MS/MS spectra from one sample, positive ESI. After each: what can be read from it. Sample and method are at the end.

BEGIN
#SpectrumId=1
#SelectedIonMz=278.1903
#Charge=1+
278.1906:100 "C20H24N+ precursor"
233.1325:96 "C18H17+ (C2H7N lost)"
117.0696:29 "C9H9+"
91.0540:27 "C7H7+ benzyl/tropylium"
105.0697:25 "C8H9+"
191.0854:18 "C15H11+ (C5H13N lost)"
155.0860:9 "C12H11+"
218.1086:9
205.1013:7 "C16H13+ (C4H11N lost)"
84.0806:7 "C5H10N+"
129.0695:5 "C10H9+"
179.0848:5 "C14H11+ (C6H13N lost)"
178.0787:3
141.0707:2
141.8839:2
138.0699:2
END
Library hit: Amitriptyline; C20H23N; [M+H]+; CN(C)CCC=C1c2ccccc2CCc2ccccc21. RT = 11.1 min

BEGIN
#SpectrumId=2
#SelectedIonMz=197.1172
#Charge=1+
179.1065:100 "C11H15O2+ (H2O lost)"
197.1169:78 "C11H17O3+ precursor"
135.1167:41 "C10H15+ (CH2O3 lost)"
161.0960:34 "C11H13O+ (2 H2O lost)"
107.0853:26 "C8H11+ (C3H6O3 lost)"
133.1013:24 "C10H13+ (CH2O2 + H2O lost)"
151.1120:10 "C10H15O+ (CH2O2 lost)"
93.0698:8 "C7H9+"
119.0854:7 "C9H11+ (C2H6O3 lost)"
169.1012:7
109.1005:6 "C8H13+ (C3H4O3 lost)"
137.0958:6 "C9H13O+ (C2H4O2 lost)"
137.0598:5 "C8H9O2+ (C3H8O lost)"
105.0689:5 "C8H9+ (C3H8O3 lost)"
187.0542:4
155.0695:4
65.0600:4
71.0886:3
70.9588:3
150.9162:3
94.0077:3
END
Level 2: Loliolide | C11H16O3 | [M+H]+ | CC1(C)CC(O)CC2(C)OC(=O)C=C12. RT = 11.2 min

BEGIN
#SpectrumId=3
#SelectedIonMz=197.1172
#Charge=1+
179.1065:100 "C11H15O2+ (H2O lost)"
197.1157:78 "C11H17O3+ precursor"
135.1165:46 "C10H15+ (CH2O3 lost)"
161.0959:31 "C11H13O+ (2 H2O lost)"
133.1011:29 "C10H13+ (CH2O2 + H2O lost)"
107.0849:18 "C8H11+ (C3H6O3 lost)"
137.0953:9 "C9H13O+ (C2H4O2 lost)"
93.0691:8 "C7H9+"
151.1103:6
163.1935:5
109.9916:5
155.0833:4
109.1003:4 "C8H13+ (C3H4O3 lost)"
188.9270:4
187.0533:4
72.9706:4
110.1274:3
169.0993:3
122.1567:3
141.1122:3
74.9484:3
57.9881:3
END
Neutral formula C11H16O3 ([M+H]+); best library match Loliolide, SMILES CC1(C)CC(O)CC2(C)OC(=O)C=C12. RT = 11.3 min

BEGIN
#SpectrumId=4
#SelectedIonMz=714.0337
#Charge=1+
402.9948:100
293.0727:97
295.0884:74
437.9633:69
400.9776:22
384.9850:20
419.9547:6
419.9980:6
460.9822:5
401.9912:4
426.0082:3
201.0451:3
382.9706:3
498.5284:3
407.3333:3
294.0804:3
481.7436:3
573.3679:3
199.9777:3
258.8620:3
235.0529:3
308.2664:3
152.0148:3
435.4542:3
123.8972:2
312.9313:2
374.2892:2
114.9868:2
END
Unknown. RT = 11.4 min

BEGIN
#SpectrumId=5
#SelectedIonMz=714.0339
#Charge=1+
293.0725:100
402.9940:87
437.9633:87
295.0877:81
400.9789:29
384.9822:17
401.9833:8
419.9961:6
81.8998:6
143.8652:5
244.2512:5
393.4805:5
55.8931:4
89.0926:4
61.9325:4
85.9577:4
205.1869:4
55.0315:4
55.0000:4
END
No annotation. RT = 11.4 min

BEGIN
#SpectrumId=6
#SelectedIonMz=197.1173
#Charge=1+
179.1066:100 "C11H15O2+ (H2O lost)"
197.1166:91 "C11H17O3+ precursor"
135.1167:53 "C10H15+ (CH2O3 lost)"
161.0962:26 "C11H13O+ (2 H2O lost)"
133.1014:25 "C10H13+ (CH2O2 + H2O lost)"
107.0854:25 "C8H11+ (C3H6O3 lost)"
151.1110:11 "C10H15O+ (CH2O2 lost)"
137.0958:8 "C9H13O+ (C2H4O2 lost)"
135.0800:4 "C9H11O+ (C2H6O2 lost)"
148.9706:4
169.1008:4
139.9704:4
124.9497:4
119.0858:4 "C9H11+ (C2H6O3 lost)"
179.9088:4
65.9055:4
159.9983:4
123.0820:4
57.8971:3
END
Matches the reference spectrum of Loliolide. Formula C11H16O3, ion [M+H]+, structure CC1(C)CC(O)CC2(C)OC(=O)C=C12. RT = 11.7 min

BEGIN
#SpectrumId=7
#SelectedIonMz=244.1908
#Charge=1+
226.1801:100 "C13H24NO2+ (H2O lost)"
180.1748:44 "C12H22N+ (CH2O2 + H2O lost)"
163.1481:42 "C12H19+ (CH7NO3 lost)"
198.1852:18 "C12H24NO+ (CH2O2 lost)"
83.0854:14 "C6H11+"
81.0696:11 "C6H9+"
181.1588:10 "C12H21O+ (CH5NO2 lost)"
173.1328:9 "C13H17+ (H9NO3 lost)"
107.0857:8 "C8H11+"
121.1011:7 "C9H13+"
95.0855:7 "C7H11+"
124.1120:7 "C8H14N+"
97.1012:7 "C7H13+"
227.1640:5 "C13H23O3+ (NH3 lost)"
114.0230:4
84.9595:4
169.0649:4
68.0070:4
85.0642:4
96.8585:3
70.9170:3
66.9854:3
END
Ion C13H26NO3+, likely [M+H]+ of C13H25NO3; structure open. Likely class: Fatty Acyls. RT = 11.8 min.
Candidates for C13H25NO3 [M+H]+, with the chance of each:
13-amino-13-oxotridecanoic acid, NC(=O)CCCCCCCCCCCC(=O)O (in silico) (21%)
none of these (79%)

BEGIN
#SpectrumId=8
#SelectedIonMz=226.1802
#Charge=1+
180.1748:100 "C12H22N+ (CH2O2 lost)"
226.1803:74 "C13H24NO2+ precursor"
163.1483:63 "C12H19+ (CH5NO2 lost)"
83.0854:28 "C6H11+"
95.0854:26 "C7H11+"
181.1588:23 "C12H21O+ (CH3NO lost)"
81.0697:23 "C6H9+"
97.1010:21 "C7H13+"
107.0854:21 "C8H11+"
121.1011:20 "C9H13+"
198.1853:20
173.1326:15 "C13H17+ (2 H2O + NH3 lost)"
124.1121:11 "C8H14N+"
111.0804:10 "C7H11O+"
208.1697:10 "C13H22NO+ (H2O lost)"
114.0912:10 "C6H12NO+"
100.0756:9 "C5H10NO+"
93.0697:9 "C7H9+"
97.0647:9 "C6H9O+"
138.1278:9 "C9H16N+ (C4H8O2 lost)"
125.0961:7 "C8H13O+"
69.0697:7
109.1011:6 "C8H13+"
131.0855:6 "C10H11+ (C3H13NO2 lost)"
128.1072:6 "C7H14NO+ (C6H10O lost)"
135.1168:6 "C10H15+ (C3H9NO2 lost)"
110.0964:6 "C7H12N+"
67.0541:5
END
Level 3: related to the [M+H-H2O]+ ion of Brassylic acid, O=C(O)CCCCCCCCCCCC(=O)O, with +HN -O (-0.9840 Da). That gives C13H24NO2+. The formula is firmer than the structure. Co-elutes with scan 7, which gives this ion as a fragment: possibly formed in the source. RT = 11.8 min

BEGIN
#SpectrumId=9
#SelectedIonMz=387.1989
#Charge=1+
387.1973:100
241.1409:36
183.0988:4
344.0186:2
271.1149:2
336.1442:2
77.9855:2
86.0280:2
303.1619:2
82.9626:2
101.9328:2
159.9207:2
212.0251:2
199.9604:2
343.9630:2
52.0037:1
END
No confident match or formula. RT = 11.9 min

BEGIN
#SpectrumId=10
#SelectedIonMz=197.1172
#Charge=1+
179.1064:100 "C11H15O2+ (H2O lost)"
197.1161:88 "C11H17O3+ precursor"
135.1168:38 "C10H15+ (CH2O3 lost)"
161.0962:31 "C11H13O+ (2 H2O lost)"
133.1007:25 "C10H13+ (CH2O2 + H2O lost)"
107.0851:20 "C8H11+ (C3H6O3 lost)"
187.0542:6
137.0957:5 "C9H13O+ (C2H4O2 lost)"
93.0693:4 "C7H9+"
169.0991:4
105.0696:4 "C8H9+ (C3H8O3 lost)"
145.1839:4
151.0760:4 "C9H11O2+ (C2H6O lost)"
160.9861:4
141.0547:4
123.0436:4 "C7H7O2+ (C4H10O lost)"
105.8940:3
112.1224:3
END
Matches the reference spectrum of Loliolide. Formula C11H16O3, ion [M+H]+, structure CC1(C)CC(O)CC2(C)OC(=O)C=C12. RT = 12.1 min

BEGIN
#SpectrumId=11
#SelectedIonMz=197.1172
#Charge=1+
179.1066:100 "C11H15O2+ (H2O lost)"
197.1167:84 "C11H17O3+ precursor"
135.1165:54 "C10H15+ (CH2O3 lost)"
161.0961:29 "C11H13O+ (2 H2O lost)"
107.0855:28 "C8H11+ (C3H6O3 lost)"
133.1011:28 "C10H13+ (CH2O2 + H2O lost)"
151.1116:11 "C10H15O+ (CH2O2 lost)"
151.0747:10 "C9H11O2+ (C2H6O lost)"
138.0657:7
123.0436:7 "C7H7O2+ (C4H10O lost)"
93.0693:6 "C7H9+"
137.0955:6 "C9H13O+ (C2H4O2 lost)"
119.0855:4 "C9H11+ (C2H6O3 lost)"
73.0912:4
163.1900:4
191.0489:4
86.0241:4
76.9515:4
163.1758:4
137.0600:4 "C8H9O2+ (C3H8O lost)"
93.1069:4
59.0911:3
63.0913:3
50.9800:3
END
Level 2: Loliolide | C11H16O3 | [M+H]+ | CC1(C)CC(O)CC2(C)OC(=O)C=C12 A positional isomer or stereoisomer could give the same spectrum. RT = 12.1 min

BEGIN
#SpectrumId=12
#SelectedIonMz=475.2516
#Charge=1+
315.1411:100 "C13H24NaO7+"
475.2505:97 "C21H40NaO10+ precursor"
183.0983:10 "C8H16NaO3+"
227.1247:7 "C10H20NaO4+"
201.1088:7 "C8H18NaO4+"
155.0028:3
429.7154:3
136.9436:3
261.7880:3
76.9542:3
357.2213:3
70.0767:3
58.9523:2
END
The ion is C21H40NaO10+. This ion alone may not settle the call. RT = 12.2 min

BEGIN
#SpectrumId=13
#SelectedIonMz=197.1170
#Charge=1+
179.1065:100 "C11H15O2+ (H2O lost)"
197.1159:79 "C11H17O3+ precursor"
135.1165:42 "C10H15+ (CH2O3 lost)"
161.0959:29 "C11H13O+ (2 H2O lost)"
133.1007:26 "C10H13+ (CH2O2 + H2O lost)"
107.0854:20 "C8H11+ (C3H6O3 lost)"
151.1112:9 "C10H15O+ (CH2O2 lost)"
169.1004:8
137.0948:6
65.0777:4
163.0540:4
191.7893:4
68.9653:4
66.9959:3
60.0895:3
END
Neutral formula C11H16O3 ([M+H]+); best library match Loliolide, SMILES CC1(C)CC(O)CC2(C)OC(=O)C=C12. RT = 12.3 min

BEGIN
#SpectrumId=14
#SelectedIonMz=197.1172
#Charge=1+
179.1063:100 "C11H15O2+ (H2O lost)"
197.1155:71 "C11H17O3+ precursor"
135.1166:40 "C10H15+ (CH2O3 lost)"
161.0959:29 "C11H13O+ (2 H2O lost)"
133.1009:23 "C10H13+ (CH2O2 + H2O lost)"
107.0851:21 "C8H11+ (C3H6O3 lost)"
137.0944:8
151.1101:8
187.0524:7
138.0647:6
137.0582:5
194.8220:4
95.0484:4 "C6H7O+"
86.9908:4
102.0775:4
117.1169:4
184.1354:3
69.0000:3
51.0725:3
END
C11H16O3, seen as [M+H]+. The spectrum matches Loliolide, CC1(C)CC(O)CC2(C)OC(=O)C=C12 (MSI level 2). RT = 12.3 min

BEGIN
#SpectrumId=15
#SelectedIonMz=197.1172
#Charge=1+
179.1065:100 "C11H15O2+ (H2O lost)"
197.1155:80 "C11H17O3+ precursor"
135.1165:48 "C10H15+ (CH2O3 lost)"
161.0960:39 "C11H13O+ (2 H2O lost)"
133.1008:29 "C10H13+ (CH2O2 + H2O lost)"
107.0855:18 "C8H11+ (C3H6O3 lost)"
137.0587:9 "C8H9O2+ (C3H8O lost)"
169.0999:8
151.1101:8
119.0844:6 "C9H11+ (C2H6O3 lost)"
137.0954:6 "C9H13O+ (C2H4O2 lost)"
142.0034:4
112.9781:4
171.8186:4
109.0992:4
154.8735:4
193.1870:4
121.9894:4
90.0023:4
69.8975:3
76.9216:3
END
C11H16O3, seen as [M+H]+. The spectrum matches Loliolide, CC1(C)CC(O)CC2(C)OC(=O)C=C12 (MSI level 2). RT = 12.5 min

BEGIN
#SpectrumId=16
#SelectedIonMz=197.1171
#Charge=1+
179.1066:100 "C11H15O2+ (H2O lost)"
197.1160:88 "C11H17O3+ precursor"
135.1167:49 "C10H15+ (CH2O3 lost)"
161.0965:24 "C11H13O+ (2 H2O lost)"
107.0850:24 "C8H11+ (C3H6O3 lost)"
133.1010:20 "C10H13+ (CH2O2 + H2O lost)"
187.0526:9
109.1006:9 "C8H13+ (C3H4O3 lost)"
137.0590:6 "C8H9O2+ (C3H8O lost)"
138.0652:6
93.0695:6 "C7H9+"
125.8739:5
137.0949:4 "C9H13O+ (C2H4O2 lost)"
76.8778:4
151.1116:4 "C10H15O+ (CH2O2 lost)"
107.0215:3
141.1196:3
164.8939:3
99.0742:3
78.9172:3
86.0224:3
END
Neutral formula C11H16O3 ([M+H]+); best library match Loliolide, SMILES CC1(C)CC(O)CC2(C)OC(=O)C=C12. RT = 12.5 min

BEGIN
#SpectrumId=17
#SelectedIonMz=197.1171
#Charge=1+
179.1064:100 "C11H15O2+ (H2O lost)"
197.1171:63 "C11H17O3+ precursor"
135.1164:33 "C10H15+ (CH2O3 lost)"
161.0957:24 "C11H13O+ (2 H2O lost)"
107.0853:23 "C8H11+ (C3H6O3 lost)"
133.1008:19 "C10H13+ (CH2O2 + H2O lost)"
151.1113:5 "C10H15O+ (CH2O2 lost)"
137.0965:5 "C9H13O+ (C2H4O2 lost)"
93.0697:4 "C7H9+"
69.8941:3
187.0531:3
70.9912:3
73.0494:3
97.9789:3
97.9082:3
121.0646:3 "C8H9O+ (C3H8O2 lost)"
71.9833:3
53.9465:2
END
Level 2: Loliolide | C11H16O3 | [M+H]+ | CC1(C)CC(O)CC2(C)OC(=O)C=C12. RT = 12.7 min

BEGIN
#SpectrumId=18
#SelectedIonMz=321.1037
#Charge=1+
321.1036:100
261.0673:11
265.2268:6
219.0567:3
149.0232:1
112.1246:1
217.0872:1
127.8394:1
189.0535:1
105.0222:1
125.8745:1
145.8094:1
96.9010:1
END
Unassigned. RT = 12.7 min

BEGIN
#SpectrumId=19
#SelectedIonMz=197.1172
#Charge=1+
179.1064:100 "C11H15O2+ (H2O lost)"
197.1172:69 "C11H17O3+ precursor"
135.1166:43 "C10H15+ (CH2O3 lost)"
161.0959:25 "C11H13O+ (2 H2O lost)"
107.0852:22 "C8H11+ (C3H6O3 lost)"
133.1009:20 "C10H13+ (CH2O2 + H2O lost)"
151.1116:8 "C10H15O+ (CH2O2 lost)"
137.0599:6 "C8H9O2+ (C3H8O lost)"
137.0955:6 "C9H13O+ (C2H4O2 lost)"
187.0546:4
123.0805:4 "C8H11O+ (C3H6O2 lost)"
169.1010:4
185.0381:4
155.0707:4
128.8857:3
154.9607:3
155.1069:3
105.0698:3 "C8H9+ (C3H8O3 lost)"
93.9883:3
END
C11H16O3, seen as [M+H]+. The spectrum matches Loliolide, CC1(C)CC(O)CC2(C)OC(=O)C=C12 (MSI level 2). RT = 12.7 min

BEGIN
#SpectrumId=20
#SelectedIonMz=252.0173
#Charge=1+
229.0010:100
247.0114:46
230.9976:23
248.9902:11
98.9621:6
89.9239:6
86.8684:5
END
Not annotated. RT = 12.9 min

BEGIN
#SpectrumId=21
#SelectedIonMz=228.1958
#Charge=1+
95.0853:100 "C7H11+"
109.1010:68 "C8H13+"
175.1480:63 "C13H19+ (2 H2O + NH3 lost)"
210.1852:56 "C13H24NO+ (H2O lost)"
81.0696:39 "C6H9+"
83.0854:35 "C6H11+"
97.1009:33 "C7H13+"
133.1013:25 "C10H13+ (C3H13NO2 lost)"
67.0539:17 "C5H7+"
228.1978:17 "C13H26NO2+ precursor"
193.1589:14 "C13H21O+ (H2O + NH3 lost)"
119.0858:13 "C9H11+"
147.1169:13 "C11H15+ (C2H11NO2 lost)"
151.1482:11 "C11H19+ (C2H7NO2 lost)"
69.0700:11 "C5H9+"
149.1329:11 "C11H17+ (C2H9NO2 lost)"
210.1685:10
111.0809:10 "C7H11O+"
101.1154:10
123.1169:10 "C9H15+"
85.0647:9 "C5H9O+"
137.0964:7
135.1169:7 "C10H15+ (C3H11NO2 lost)"
211.1709:7
97.0649:7 "C6H9O+"
176.9670:5
107.0851:5 "C8H11+"
93.0699:4 "C7H9+"
END
The ion is C13H26NO2+. RT = 13.0 min

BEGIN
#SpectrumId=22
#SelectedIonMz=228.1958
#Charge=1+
95.0852:100 "C7H11+"
109.1009:57 "C8H13+"
210.1849:49 "C13H24NO+ (H2O lost)"
175.1479:41 "C13H19+ (2 H2O + NH3 lost)"
83.0852:34 "C6H11+"
81.0695:32 "C6H9+"
97.1010:23 "C7H13+"
133.1013:19 "C10H13+ (C3H13NO2 lost)"
67.0539:16 "C5H7+"
119.0854:15 "C9H11+"
193.1581:13 "C13H21O+ (H2O + NH3 lost)"
151.1484:11 "C11H19+ (C2H7NO2 lost)"
93.0696:10 "C7H9+"
69.0696:10 "C5H9+"
123.1164:10 "C9H15+"
147.1160:9 "C11H15+ (C2H11NO2 lost)"
111.0801:9 "C7H11O+"
149.1322:8 "C11H17+ (C2H9NO2 lost)"
137.0958:7
97.0645:7 "C6H9O+"
121.1010:5 "C9H13+"
85.0648:5 "C5H9O+"
100.1121:5 "C6H14N+"
101.1150:5
55.0542:5 "C4H7+"
107.0856:5 "C8H11+"
105.0696:5 "C8H9+"
123.0805:4 "C8H11O+"
END
The ion is C13H26NO2+. RT = 13.2 min

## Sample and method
Source given for the study: environmental samples
Instrument: Q Exactive
Preparation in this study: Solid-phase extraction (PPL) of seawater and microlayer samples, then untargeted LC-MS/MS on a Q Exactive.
Material: filter
Setting: seaspray mesocosm
Extract: solid-phase extraction (PPL)
Dataset: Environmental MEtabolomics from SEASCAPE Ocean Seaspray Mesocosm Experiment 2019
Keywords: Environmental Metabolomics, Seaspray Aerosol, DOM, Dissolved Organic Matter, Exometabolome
